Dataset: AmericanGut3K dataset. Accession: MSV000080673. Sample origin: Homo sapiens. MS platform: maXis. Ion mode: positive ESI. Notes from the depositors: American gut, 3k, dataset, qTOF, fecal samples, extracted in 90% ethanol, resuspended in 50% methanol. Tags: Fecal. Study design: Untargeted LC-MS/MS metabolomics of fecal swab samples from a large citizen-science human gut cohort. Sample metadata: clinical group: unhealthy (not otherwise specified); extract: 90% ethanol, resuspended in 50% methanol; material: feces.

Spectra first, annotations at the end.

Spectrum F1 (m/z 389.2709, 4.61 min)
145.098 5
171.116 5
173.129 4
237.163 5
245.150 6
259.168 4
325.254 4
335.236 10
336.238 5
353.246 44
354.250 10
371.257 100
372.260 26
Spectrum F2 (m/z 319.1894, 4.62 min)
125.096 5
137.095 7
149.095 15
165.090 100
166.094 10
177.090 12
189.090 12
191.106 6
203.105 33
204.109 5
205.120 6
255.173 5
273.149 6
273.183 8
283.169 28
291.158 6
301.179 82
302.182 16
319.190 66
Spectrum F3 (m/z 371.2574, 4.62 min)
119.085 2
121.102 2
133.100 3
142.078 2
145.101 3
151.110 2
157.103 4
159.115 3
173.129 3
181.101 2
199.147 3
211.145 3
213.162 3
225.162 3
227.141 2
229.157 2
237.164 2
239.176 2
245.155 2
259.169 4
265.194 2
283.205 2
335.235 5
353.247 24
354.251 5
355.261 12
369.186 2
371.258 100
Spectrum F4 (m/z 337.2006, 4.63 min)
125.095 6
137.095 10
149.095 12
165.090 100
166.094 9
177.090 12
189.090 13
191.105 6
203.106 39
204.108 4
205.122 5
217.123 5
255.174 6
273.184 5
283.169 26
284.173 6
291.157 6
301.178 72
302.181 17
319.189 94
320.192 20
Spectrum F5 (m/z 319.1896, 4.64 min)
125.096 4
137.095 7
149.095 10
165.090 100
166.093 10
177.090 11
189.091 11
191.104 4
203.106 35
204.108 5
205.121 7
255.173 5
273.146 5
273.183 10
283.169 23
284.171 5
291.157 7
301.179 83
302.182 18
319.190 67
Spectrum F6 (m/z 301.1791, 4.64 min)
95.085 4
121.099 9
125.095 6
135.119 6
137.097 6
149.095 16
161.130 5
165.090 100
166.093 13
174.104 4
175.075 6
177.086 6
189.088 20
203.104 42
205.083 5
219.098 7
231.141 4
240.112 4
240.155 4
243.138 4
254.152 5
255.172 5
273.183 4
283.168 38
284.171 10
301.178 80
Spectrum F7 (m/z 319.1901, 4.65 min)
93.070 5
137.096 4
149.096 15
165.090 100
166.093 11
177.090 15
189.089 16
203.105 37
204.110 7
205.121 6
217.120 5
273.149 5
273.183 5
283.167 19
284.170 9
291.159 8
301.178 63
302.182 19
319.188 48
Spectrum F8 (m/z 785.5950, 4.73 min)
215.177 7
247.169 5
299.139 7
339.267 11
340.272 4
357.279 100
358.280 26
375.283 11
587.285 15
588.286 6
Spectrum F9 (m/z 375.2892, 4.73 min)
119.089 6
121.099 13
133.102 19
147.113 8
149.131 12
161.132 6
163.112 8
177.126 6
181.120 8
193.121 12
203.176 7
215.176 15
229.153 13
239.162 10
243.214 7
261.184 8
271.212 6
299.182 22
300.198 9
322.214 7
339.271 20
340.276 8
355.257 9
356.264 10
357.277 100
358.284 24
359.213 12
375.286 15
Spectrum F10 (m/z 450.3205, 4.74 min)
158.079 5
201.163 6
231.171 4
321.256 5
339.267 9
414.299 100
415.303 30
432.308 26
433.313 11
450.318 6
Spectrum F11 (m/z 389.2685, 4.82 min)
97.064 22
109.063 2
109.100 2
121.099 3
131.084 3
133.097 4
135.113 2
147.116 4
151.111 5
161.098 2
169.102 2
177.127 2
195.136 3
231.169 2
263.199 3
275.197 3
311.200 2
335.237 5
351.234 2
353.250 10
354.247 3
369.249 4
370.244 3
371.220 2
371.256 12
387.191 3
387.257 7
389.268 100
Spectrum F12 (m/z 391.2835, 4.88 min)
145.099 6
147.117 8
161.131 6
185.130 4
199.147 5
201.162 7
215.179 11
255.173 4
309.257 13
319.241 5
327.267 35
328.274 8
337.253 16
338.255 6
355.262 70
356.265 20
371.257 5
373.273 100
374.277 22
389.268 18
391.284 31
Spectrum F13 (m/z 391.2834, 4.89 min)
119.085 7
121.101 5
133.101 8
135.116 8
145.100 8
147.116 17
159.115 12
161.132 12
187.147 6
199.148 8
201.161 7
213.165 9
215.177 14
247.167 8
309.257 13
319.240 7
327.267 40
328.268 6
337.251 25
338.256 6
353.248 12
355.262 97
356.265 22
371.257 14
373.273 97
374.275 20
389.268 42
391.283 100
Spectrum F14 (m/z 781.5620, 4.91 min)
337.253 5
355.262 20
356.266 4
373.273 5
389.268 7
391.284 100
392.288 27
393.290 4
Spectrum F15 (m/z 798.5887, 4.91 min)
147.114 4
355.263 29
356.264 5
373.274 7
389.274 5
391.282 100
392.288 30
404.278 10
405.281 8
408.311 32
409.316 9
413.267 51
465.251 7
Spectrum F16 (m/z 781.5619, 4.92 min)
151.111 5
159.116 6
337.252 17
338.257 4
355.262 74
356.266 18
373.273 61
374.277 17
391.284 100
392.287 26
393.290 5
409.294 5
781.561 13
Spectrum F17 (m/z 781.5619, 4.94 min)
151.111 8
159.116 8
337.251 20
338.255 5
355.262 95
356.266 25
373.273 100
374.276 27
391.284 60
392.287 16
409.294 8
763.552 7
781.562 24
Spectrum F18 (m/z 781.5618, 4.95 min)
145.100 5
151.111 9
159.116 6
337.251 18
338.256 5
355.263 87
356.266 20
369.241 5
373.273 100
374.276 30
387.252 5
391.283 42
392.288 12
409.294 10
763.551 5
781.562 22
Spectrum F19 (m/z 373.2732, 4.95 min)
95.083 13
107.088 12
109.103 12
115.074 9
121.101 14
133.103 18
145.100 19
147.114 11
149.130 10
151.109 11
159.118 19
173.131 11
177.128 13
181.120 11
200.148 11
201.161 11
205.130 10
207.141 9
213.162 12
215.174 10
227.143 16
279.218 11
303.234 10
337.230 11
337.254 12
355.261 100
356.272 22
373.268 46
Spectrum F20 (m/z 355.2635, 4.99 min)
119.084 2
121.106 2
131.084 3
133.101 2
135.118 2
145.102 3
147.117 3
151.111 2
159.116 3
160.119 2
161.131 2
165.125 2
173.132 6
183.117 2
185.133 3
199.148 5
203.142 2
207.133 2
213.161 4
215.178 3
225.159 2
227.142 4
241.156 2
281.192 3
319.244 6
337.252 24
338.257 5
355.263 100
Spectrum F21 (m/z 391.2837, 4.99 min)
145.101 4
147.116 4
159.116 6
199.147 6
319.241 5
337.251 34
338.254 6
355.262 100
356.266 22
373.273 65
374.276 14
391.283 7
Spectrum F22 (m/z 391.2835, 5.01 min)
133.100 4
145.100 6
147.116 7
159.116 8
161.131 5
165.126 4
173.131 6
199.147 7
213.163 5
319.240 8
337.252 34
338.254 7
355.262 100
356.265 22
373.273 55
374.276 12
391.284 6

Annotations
F1 (389.2709): Composition C24H37O4+; not identified further.
Annotated peaks: 171.116 C13H15+; 245.150 C16H21O2+ loss of C8H16O2; 259.168 C17H23O2+ loss of C7H14O2; 325.254 C23H33O+ loss of CH2O2 + H2O; 335.236 C24H31O+ loss of 3 H2O; 353.246 C24H33O2+ loss of 2 H2O; 371.257 C24H35O3+ loss of H2O
F2 (319.1894): Composition C19H27O4+; not identified further. Co-elutes with F4, which gives this ion as a fragment: possibly formed in the source.
Annotated peaks: 125.096 C8H13O+ loss of C11H14O3; 137.095 C9H13O+ loss of C10H14O3; 149.095 C10H13O+ loss of C9H14O3; 165.090 C10H13O2+ loss of C9H14O2; 177.090 C11H13O2+ loss of C8H14O2; 189.090 C12H13O2+ loss of C7H14O2; 191.106 C12H15O2+ loss of C7H12O2; 203.105 C13H15O2+ loss of C6H12O2; 205.120 C13H17O2+ loss of C6H10O2; 255.173 C18H23O+ loss of CH2O2 + H2O; 273.149 C17H21O3+ loss of C2H6O; 273.183 C18H25O2+ loss of CH2O2; 283.169 C19H23O2+ loss of 2 H2O; 291.158 C17H23O4+ loss of C2H4; 301.179 C19H25O3+ loss of H2O; 319.190 C19H27O4+ precursor
F3 (371.2574): Composition C24H35O3+; not identified further. Possibly formed in the source.
Annotated peaks: 119.085 C9H11+; 133.100 C10H13+; 145.101 C11H13+; 151.110 C10H15O+; 159.115 C12H15+; 181.101 C14H13+ loss of C10H22O3; 199.147 C15H19+ loss of C9H16O3; 211.145 C16H19+ loss of C8H16O3; 213.162 C16H21+ loss of C8H14O3; 225.162 C17H21+ loss of C7H14O3; 227.141 C16H19O+ loss of C8H16O2; 229.157 C16H21O+ loss of C8H14O2; 237.164 C18H21+ loss of C6H14O3; 239.176 C18H23+ loss of C6H12O3; 259.169 C17H23O2+ loss of C7H12O; 265.194 C20H25+ loss of C4H10O3; 283.205 C20H27O+ loss of C4H8O2; 335.235 C24H31O+ loss of 2 H2O; 353.247 C24H33O2+ loss of H2O; 371.258 C24H35O3+ precursor
F4 (337.2006): Composition C19H29O5+; not identified further.
Annotated peaks: 125.095 C8H13O+; 137.095 C9H13O+; 149.095 C10H13O+ loss of C9H16O4; 165.090 C10H13O2+ loss of C9H16O3; 177.090 C11H13O2+ loss of C8H16O3; 189.090 C12H13O2+ loss of C7H16O3; 191.105 C12H15O2+ loss of C7H14O3; 203.106 C13H15O2+ loss of C6H14O3; 205.122 C13H17O2+ loss of C6H12O3; 217.123 C14H17O2+ loss of C5H12O3; 255.174 C18H23O+ loss of CH6O4; 273.184 C18H25O2+ loss of CH2O2 + H2O; 283.169 C19H23O2+ loss of 3 H2O; 291.157 C17H23O4+ loss of C2H6O; 301.178 C19H25O3+ loss of 2 H2O; 319.189 C19H27O4+ loss of H2O
F5 (319.1896): Composition C19H27O4+; not identified further.
Annotated peaks: 125.096 C8H13O+ loss of C11H14O3; 137.095 C9H13O+ loss of C10H14O3; 149.095 C10H13O+ loss of C9H14O3; 165.090 C10H13O2+ loss of C9H14O2; 177.090 C11H13O2+ loss of C8H14O2; 189.091 C12H13O2+ loss of C7H14O2; 191.104 C12H15O2+ loss of C7H12O2; 203.106 C13H15O2+ loss of C6H12O2; 205.121 C13H17O2+ loss of C6H10O2; 255.173 C18H23O+ loss of CH2O2 + H2O; 273.146 C17H21O3+ loss of C2H6O; 273.183 C18H25O2+ loss of CH2O2; 283.169 C19H23O2+ loss of 2 H2O; 291.157 C17H23O4+ loss of C2H4; 301.179 C19H25O3+ loss of H2O; 319.190 C19H27O4+ precursor
F6 (301.1791): Composition C19H25O3+; not identified further.
Annotated peaks: 95.085 C7H11+; 121.099 C9H13+ loss of C10H12O3; 125.095 C8H13O+ loss of C11H12O2; 149.095 C10H13O+ loss of C9H12O2; 161.130 C12H17+ loss of C7H8O3; 165.090 C10H13O2+ loss of C9H12O; 175.075 C11H11O2+ loss of C8H14O; 203.104 C13H15O2+ loss of C6H10O; 243.138 C16H19O2+ loss of C3H6O; 255.172 C18H23O+ loss of CH2O2; 273.183 C18H25O2+ loss of CO; 283.168 C19H23O2+ loss of H2O; 301.178 C19H25O3+ precursor
F7 (319.1901): Composition C19H27O4+; not identified further.
Annotated peaks: 93.070 C7H9+; 137.096 C9H13O+ loss of C10H14O3; 149.096 C10H13O+ loss of C9H14O3; 165.090 C10H13O2+ loss of C9H14O2; 177.090 C11H13O2+ loss of C8H14O2; 189.089 C12H13O2+ loss of C7H14O2; 203.105 C13H15O2+ loss of C6H12O2; 205.121 C13H17O2+ loss of C6H10O2; 217.120 C14H17O2+ loss of C5H10O2; 273.149 C17H21O3+ loss of C2H6O; 273.183 C18H25O2+ loss of CH2O2; 283.167 C19H23O2+ loss of 2 H2O; 291.159 C17H23O4+ loss of C2H4; 301.178 C19H25O3+ loss of H2O; 319.188 C19H27O4+ precursor
F8 (785.5950): Composition C48H81O8+; not identified further.
Ranked candidates for C24H40O4 [2M+H]+: Deoxycholic acid, CC(CCC(=O)O)C1CCC2C3CCC4CC(O)CCC4(C)C3CC(O)C12C (0.30); not listed (0.70)
Annotated peaks: 215.177 C16H23+; 247.169 C16H23O2+; 299.139 C22H19O+; 339.267 C24H35O+; 357.279 C24H37O2+
F9 (375.2892): Composition C24H39O3+; not identified further. Likely class: Steroids and steroid derivatives.
Annotated peaks: 121.099 C9H13+; 149.131 C11H17+; 161.132 C12H17+; 163.112 C11H15O+; 177.126 C12H17O+ loss of C12H22O2; 181.120 C11H17O2+ loss of C13H22O; 193.121 C12H17O2+ loss of C12H22O; 215.176 C16H23+ loss of C8H16O3; 239.162 C14H23O3+ loss of C10H16; 261.184 C17H25O2+ loss of C7H14O; 357.277 C24H37O2+ loss of H2O; 375.286 C24H39O3+ precursor
F10 (450.3205): [M+H]+ of C26H43NO5. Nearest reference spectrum Glycoursodeoxycholic acid, CC(CCC(=O)NCC(=O)O)C1CCC2C3C(O)CC4CC(O)CCC4(C)C3CCC12C; the fit is partial, so an isomer is as likely. The spectrum does not separate it from Glycohyodeoxycholic acid (CC(CCC(=O)NCC(=O)O)C1CCC2C3CC(O)C4CC(O)CCC4(C)C3CCC12C).
Annotated peaks: 201.163 C15H21+; 321.256 C24H33+ loss of C2H11NO5; 339.267 C24H35O+ loss of C2H9NO4; 414.299 C26H40NO3+ loss of 2 H2O; 432.308 C26H42NO4+ loss of H2O; 450.318 C26H44NO5+ precursor
F11 (389.2685): Composition C24H37O4+; not identified further.
Ranked candidates for C24H36O4 [M+H]+: 3,12-Diketocholanic acid, CC(CCC(=O)O)C1CCC2C3CCC4CC(=O)CCC4(C)C3CC(=O)C12C (0.21); 7alpha-hydroxy-3-oxochol-4-en-24-oate, CC(CCC(=O)O)C1CCC2C3C(O)CC4=CC(=O)CCC4(C)C3CCC12C (0.11); CCC1CC2C(CCC3(C)C2CCC3(O)CCC(=O)O)C2(C)CCC(=O)C=C12 (0.06); 6beta-Hydroxy-3-oxochol-4-en-24-oic Acid, CC(CCC(=O)O)C1CCC2C3CC(O)C4=CC(=O)CCC4(C)C3CCC12C (0.04); 3beta-Hydroxy-7-oxochol-5-en-24-oic Acid, CC(CCC(=O)O)C1CCC2C3C(=O)C=C4CC(O)CCC4(C)C3CCC12C (0.04); not listed (0.54)
Annotated peaks: 97.064 C6H9O+; 109.063 C7H9O+; 109.100 C8H13+; 121.099 C9H13+; 131.084 C10H11+; 147.116 C11H15+; 151.111 C10H15O+; 177.127 C12H17O+; 195.136 C12H19O2+ loss of C12H18O2; 263.199 C17H27O2+ loss of C7H10O2; 275.197 C18H27O2+ loss of C6H10O2; 311.200 C21H27O2+ loss of C3H10O2; 335.237 C24H31O+ loss of 3 H2O; 371.256 C24H35O3+ loss of H2O; 389.268 C24H37O4+ precursor
F12 (391.2835): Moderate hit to 12-Ketolithocholic acid, CC(CCC(=O)O)C1CCC2C3CCC4CC(O)CCC4(C)C3CC(=O)C12C; C24H38O4 as [M+H]+. The formula is firmer than the structure. Possibly an in-source product of F15.
Annotated peaks: 145.099 C11H13+; 147.117 C11H15+; 161.131 C12H17+; 199.147 C15H19+ loss of C9H20O4; 201.162 C15H21+ loss of C9H18O4; 215.179 C16H23+ loss of C8H16O4; 309.257 C23H33+ loss of CH6O4; 319.241 C24H31+ loss of H8O4; 327.267 C23H35O+ loss of CH2O2 + H2O; 337.253 C24H33O+ loss of 3 H2O; 355.262 C24H35O2+ loss of 2 H2O; 373.273 C24H37O3+ loss of H2O; 391.284 C24H39O4+ precursor
F13 (391.2834): Composition C24H39O4+; not identified further. Possibly formed in the source.
Annotated peaks: 119.085 C9H11+; 121.101 C9H13+; 133.101 C10H13+; 135.116 C10H15+; 145.100 C11H13+; 147.116 C11H15+; 159.115 C12H15+; 161.132 C12H17+; 187.147 C14H19+; 199.148 C15H19+ loss of C9H20O4; 201.161 C15H21+ loss of C9H18O4; 215.177 C16H23+ loss of C8H16O4; 247.167 C16H23O2+ loss of C8H16O2; 309.257 C23H33+ loss of CH6O4; 319.240 C24H31+ loss of H8O4; 327.267 C23H35O+ loss of CH2O2 + H2O; 337.251 C24H33O+ loss of 3 H2O; 355.262 C24H35O2+ loss of 2 H2O; 373.273 C24H37O3+ loss of H2O; 391.283 C24H39O4+ precursor
F14 (781.5620): Composition C48H77O8+; not identified further. Likely class: Steroids and steroid derivatives.
Annotated peaks: 337.253 C24H33O+; 355.262 C24H35O2+; 373.273 C24H37O3+; 389.268 C24H37O4+; 391.284 C24H39O4+
F15 (798.5887): Composition C48H80NO8+; not identified further. This ion alone may not settle the call.
Annotated peaks: 355.263 C24H35O2+; 373.274 C24H37O3+; 391.282 C24H39O4+; 404.278 C24H38NO4+; 405.281 C21H41O7+; 408.311 C24H42NO4+; 413.267 C26H37O4+
F16 (781.5619): Composition C48H77O8+; not identified further.
Annotated peaks: 151.111 C10H15O+; 159.116 C12H15+; 337.252 C24H33O+; 355.262 C24H35O2+; 373.273 C24H37O3+; 391.284 C24H39O4+; 409.294 C24H41O5+; 781.561 C48H77O8+ precursor
F17 (781.5619): Composition C48H77O8+; not identified further.
Annotated peaks: 151.111 C10H15O+; 159.116 C12H15+; 337.251 C24H33O+; 355.262 C24H35O2+; 373.273 C24H37O3+; 391.284 C24H39O4+; 409.294 C24H41O5+; 763.552 C48H75O7+ loss of H2O; 781.562 C48H77O8+ precursor
F18 (781.5618): Composition C48H77O8+; not identified further. Likely class: Steroids and steroid derivatives.
Annotated peaks: 145.100 C11H13+; 151.111 C10H15O+; 159.116 C12H15+; 337.251 C24H33O+; 355.263 C24H35O2+; 369.241 C24H33O3+; 373.273 C24H37O3+; 387.252 C24H35O4+; 391.283 C24H39O4+; 409.294 C24H41O5+; 763.551 C48H75O7+ loss of H2O; 781.562 C48H77O8+ precursor
F19 (373.2732): Composition C24H37O3+; not identified further. Possibly formed in the source.
Annotated peaks: 115.074 C6H11O2+; 121.101 C9H13+; 145.100 C11H13+; 173.131 C13H17+; 181.120 C11H17O2+ loss of C13H20O; 213.162 C16H21+ loss of C8H16O3; 227.143 C16H19O+ loss of C8H18O2; 355.261 C24H35O2+ loss of H2O; 373.268 C24H37O3+ precursor
F20 (355.2635): Composition C24H35O2+; not identified further. Possibly formed in the source.
Annotated peaks: 119.084 C9H11+; 131.084 C10H11+; 133.101 C10H13+; 145.102 C11H13+; 147.117 C11H15+; 151.111 C10H15O+; 159.116 C12H15+ loss of C12H20O2; 161.131 C12H17+ loss of C12H18O2; 165.125 C11H17O+ loss of C13H18O; 173.132 C13H17+ loss of C11H18O2; 183.117 C14H15+ loss of C10H20O2; 185.133 C14H17+ loss of C10H18O2; 199.148 C15H19+ loss of C9H16O2; 203.142 C14H19O+ loss of C10H16O; 213.161 C16H21+ loss of C8H14O2; 215.178 C16H23+ loss of C8H12O2; 227.142 C16H19O+ loss of C8H16O; 241.156 C17H21O+ loss of C7H14O; 337.252 C24H33O+ loss of H2O; 355.263 C24H35O2+ precursor
F21 (391.2837): Composition C24H39O4+; not identified further. Possibly formed in the source.
Annotated peaks: 145.101 C11H13+; 147.116 C11H15+; 159.116 C12H15+; 199.147 C15H19+ loss of C9H20O4; 319.241 C24H31+ loss of H8O4; 337.251 C24H33O+ loss of 3 H2O; 355.262 C24H35O2+ loss of 2 H2O; 373.273 C24H37O3+ loss of H2O; 391.283 C24H39O4+ precursor
F22 (391.2835): Composition C24H39O4+; not identified further. Likely class: Steroids and steroid derivatives. Possibly formed in the source.
Annotated peaks: 133.100 C10H13+; 145.100 C11H13+; 147.116 C11H15+; 159.116 C12H15+; 161.131 C12H17+; 165.126 C11H17O+; 173.131 C13H17+; 199.147 C15H19+ loss of C9H20O4; 213.163 C16H21+ loss of C8H18O4; 319.240 C24H31+ loss of H8O4; 337.252 C24H33O+ loss of 3 H2O; 355.262 C24H35O2+ loss of 2 H2O; 373.273 C24H37O3+ loss of H2O; 391.284 C24H39O4+ precursor
